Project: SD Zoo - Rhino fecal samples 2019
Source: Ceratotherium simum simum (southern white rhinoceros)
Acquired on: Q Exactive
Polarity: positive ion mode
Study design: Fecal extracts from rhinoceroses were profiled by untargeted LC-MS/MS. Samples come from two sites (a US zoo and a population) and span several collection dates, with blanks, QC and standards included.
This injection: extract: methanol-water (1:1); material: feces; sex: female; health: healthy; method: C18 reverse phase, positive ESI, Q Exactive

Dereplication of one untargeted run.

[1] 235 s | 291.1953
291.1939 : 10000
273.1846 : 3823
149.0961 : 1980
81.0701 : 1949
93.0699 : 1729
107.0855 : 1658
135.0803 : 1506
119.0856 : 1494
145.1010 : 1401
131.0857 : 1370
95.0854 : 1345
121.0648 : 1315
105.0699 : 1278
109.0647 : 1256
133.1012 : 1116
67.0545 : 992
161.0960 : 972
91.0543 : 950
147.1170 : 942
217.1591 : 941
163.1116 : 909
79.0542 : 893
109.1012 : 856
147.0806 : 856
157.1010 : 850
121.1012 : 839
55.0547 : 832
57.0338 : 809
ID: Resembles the [M+H-2H2O]+ spectrum of FA 18:2;O3 (m/z 293.2111); the precursor differs by -H2. Ion formula C18H27O3+. The formula is firmer than the structure.
Annotated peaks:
55.0547: C4H7+
67.0545: C5H7+
79.0542: C6H7+
81.0701: C6H9+
91.0543: C7H7+
93.0699: C7H9+
95.0854: C7H11+
105.0699: C8H9+
107.0855: C8H11+
109.0647: C7H9O+
109.1012: C8H13+
119.0856: C9H11+
121.0648: C8H9O+
121.1012: C9H13+
131.0857: C10H11+
133.1012: C10H13+
135.0803: C9H11O+
145.1010: C11H13+
147.0806: C10H11O+
147.1170: C11H15+
149.0961: C10H13O+
157.1010: C12H13+
161.0960: C11H13O+
163.1116: C11H15O+
273.1846: C18H25O2+
291.1939: C18H27O3+ precursor

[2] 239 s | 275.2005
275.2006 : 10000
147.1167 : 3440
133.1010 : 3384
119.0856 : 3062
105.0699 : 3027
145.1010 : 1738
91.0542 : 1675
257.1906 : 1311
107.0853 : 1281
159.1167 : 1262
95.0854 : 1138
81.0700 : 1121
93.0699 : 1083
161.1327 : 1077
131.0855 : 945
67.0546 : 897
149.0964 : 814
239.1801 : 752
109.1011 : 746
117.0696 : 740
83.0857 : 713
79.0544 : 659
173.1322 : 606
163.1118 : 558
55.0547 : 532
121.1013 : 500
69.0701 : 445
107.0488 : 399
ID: Ion formula C18H27O2+; adduct and structure open. Likely class: Fatty Acyls. (p = 1.00).
Annotated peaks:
55.0547: C4H7+
67.0546: C5H7+
69.0701: C5H9+
79.0544: C6H7+
81.0700: C6H9+
83.0857: C6H11+
91.0542: C7H7+
93.0699: C7H9+
95.0854: C7H11+
105.0699: C8H9+
107.0488: C7H7O+
107.0853: C8H11+
109.1011: C8H13+
117.0696: C9H9+
119.0856: C9H11+
121.1013: C9H13+
131.0855: C10H11+
133.1010: C10H13+
145.1010: C11H13+
147.1167: C11H15+
149.0964: C10H13O+
159.1167: C12H15+
161.1327: C12H17+
163.1118: C11H15O+
173.1322: C13H17+
239.1801: C18H23+
257.1906: C18H25O+
275.2006: C18H27O2+ precursor

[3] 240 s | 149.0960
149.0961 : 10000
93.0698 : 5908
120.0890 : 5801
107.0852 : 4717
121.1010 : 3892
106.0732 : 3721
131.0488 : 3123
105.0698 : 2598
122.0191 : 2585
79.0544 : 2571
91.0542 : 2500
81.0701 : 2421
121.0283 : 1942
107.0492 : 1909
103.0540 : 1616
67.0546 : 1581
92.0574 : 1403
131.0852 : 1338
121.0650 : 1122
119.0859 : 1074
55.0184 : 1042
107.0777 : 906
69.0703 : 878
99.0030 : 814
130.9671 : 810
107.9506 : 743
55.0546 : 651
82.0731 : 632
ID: Ion formula C10H13O+; adduct and structure open. (p = 1.00).
Annotated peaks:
55.0184: C3H3O+
55.0546: C4H7+
67.0546: C5H7+
69.0703: C5H9+
79.0544: C6H7+
81.0701: C6H9+
91.0542: C7H7+
93.0698: C7H9+
103.0540: C8H7+
105.0698: C8H9+
107.0492: C7H7O+
107.0852: C8H11+
119.0859: C9H11+
121.0650: C8H9O+
121.1010: C9H13+
131.0852: C10H11+
149.0961: C10H13O+ precursor

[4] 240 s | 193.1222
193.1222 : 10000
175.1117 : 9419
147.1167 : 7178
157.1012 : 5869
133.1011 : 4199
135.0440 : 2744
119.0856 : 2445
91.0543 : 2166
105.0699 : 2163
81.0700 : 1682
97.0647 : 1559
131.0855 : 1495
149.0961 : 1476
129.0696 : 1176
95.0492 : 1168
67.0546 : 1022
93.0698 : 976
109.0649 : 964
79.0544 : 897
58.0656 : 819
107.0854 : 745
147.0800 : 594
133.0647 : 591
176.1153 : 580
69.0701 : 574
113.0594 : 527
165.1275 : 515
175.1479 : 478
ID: Ion formula C12H17O2+; adduct and structure open. (p = 1.00).
Annotated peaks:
67.0546: C5H7+
69.0701: C5H9+
79.0544: C6H7+
81.0700: C6H9+
91.0543: C7H7+
93.0698: C7H9+
95.0492: C6H7O+
97.0647: C6H9O+
105.0699: C8H9+
107.0854: C8H11+
109.0649: C7H9O+
113.0594: C6H9O2+
119.0856: C9H11+
129.0696: C10H9+
131.0855: C10H11+
133.0647: C9H9O+
133.1011: C10H13+
135.0440: C8H7O2+
147.0800: C10H11O+
147.1167: C11H15+
149.0961: C10H13O+
157.1012: C12H13+
165.1275: C11H17O+
175.1117: C12H15O+
193.1222: C12H17O2+ precursor

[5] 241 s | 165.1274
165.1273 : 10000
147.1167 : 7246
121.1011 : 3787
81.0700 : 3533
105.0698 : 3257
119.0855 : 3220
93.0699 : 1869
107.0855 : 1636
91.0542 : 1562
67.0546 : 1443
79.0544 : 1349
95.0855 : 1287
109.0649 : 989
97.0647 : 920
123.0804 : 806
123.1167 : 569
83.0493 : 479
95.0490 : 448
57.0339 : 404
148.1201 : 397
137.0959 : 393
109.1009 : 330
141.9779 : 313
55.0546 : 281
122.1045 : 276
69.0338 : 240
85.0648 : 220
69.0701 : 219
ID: Ion formula C11H17O+; adduct and structure open. Likely class: Organooxygen compounds. (p = 1.00).
Annotated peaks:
57.0339: C3H5O+
67.0546: C5H7+
79.0544: C6H7+
81.0700: C6H9+
83.0493: C5H7O+
91.0542: C7H7+
93.0699: C7H9+
95.0490: C6H7O+
95.0855: C7H11+
97.0647: C6H9O+
105.0698: C8H9+
107.0855: C8H11+
109.0649: C7H9O+
109.1009: C8H13+
119.0855: C9H11+
121.1011: C9H13+
123.0804: C8H11O+
123.1167: C9H15+
137.0959: C9H13O+
147.1167: C11H15+
165.1273: C11H17O+ precursor
